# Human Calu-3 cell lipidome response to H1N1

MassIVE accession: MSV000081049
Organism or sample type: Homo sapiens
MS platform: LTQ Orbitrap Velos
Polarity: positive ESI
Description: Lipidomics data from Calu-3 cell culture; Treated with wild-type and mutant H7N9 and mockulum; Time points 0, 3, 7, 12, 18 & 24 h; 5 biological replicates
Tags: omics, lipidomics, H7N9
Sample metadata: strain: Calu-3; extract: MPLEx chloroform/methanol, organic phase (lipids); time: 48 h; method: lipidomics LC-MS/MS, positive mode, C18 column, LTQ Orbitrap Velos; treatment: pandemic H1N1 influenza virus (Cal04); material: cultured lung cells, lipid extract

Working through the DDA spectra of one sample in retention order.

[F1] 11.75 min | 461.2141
mz[109.040]=17
mz[165.029]=105 C7H5N2O3+
mz[241.059]=38
mz[297.121]=68
mz[349.090]=11
mz[353.183]=514 C16H25N4O5+ (C5H4N2O lost)
mz[405.154]=191 C17H21N6O6+ (C4H8 lost)
mz[461.216]=1000 C21H29N6O6+ precursor
Identity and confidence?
C21H29N6O6+ fits the precursor and fragments; [M+H]+ of C21H28N6O6. Structure not assigned.

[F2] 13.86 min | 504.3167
mz[319.105]=86
mz[375.167]=1000 C17H27O9+ (C8H19N lost)
mz[431.228]=757 C21H35O9+ (C4H11N lost)
mz[487.290]=216 C25H43O9+ (NH3 lost)
Annotation?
Formula only (level 4): ion C25H46NO9+; adduct uncertain.

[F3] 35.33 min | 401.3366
mz[95.084]=115
mz[109.100]=65
mz[159.115]=53
mz[175.109]=140
mz[177.125]=53
mz[189.125]=86
mz[203.140]=62 C9H19N2O3+ (C13H26O lost)
mz[217.156]=74 C10H21N2O3+ (C12H24O lost)
mz[229.155]=76 C11H21N2O3+ (C11H24O lost)
mz[253.192]=51
mz[257.187]=91 C13H25N2O3+ (C9H20O lost)
mz[271.202]=97 C14H27N2O3+ (C8H18O lost)
mz[325.284]=63 C19H37N2O2+ (C3H8O2 lost)
mz[329.280]=87 C18H37N2O3+ (C4H8O lost)
mz[355.331]=99 C21H43N2O2+ (CH2O2 lost)
mz[365.315]=253 C22H41N2O2+ (2 H2O lost)
mz[383.326]=1000 C22H43N2O3+ (H2O lost)
mz[401.336]=614 C22H45N2O4+ precursor
Best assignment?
Ion C22H45N2O4+; neutral C22H44N2O4, RDBE 2; structure open.

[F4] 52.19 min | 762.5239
mz[183.970]=861
mz[185.014]=94
mz[186.005]=25
mz[508.441]=28
mz[577.523]=1000
mz[603.607]=26
mz[621.486]=232 C34H70O7P+ (C6H7NO3 lost)
mz[703.530]=100 C39H76O8P+ (CHNO2 lost)
mz[719.506]=206
mz[744.037]=32
mz[744.684]=49
Identity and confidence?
phosphatidylserine; PS 34:1; C40H76NO10P; [M+H]+. Sum composition; the individual chains are not resolved.
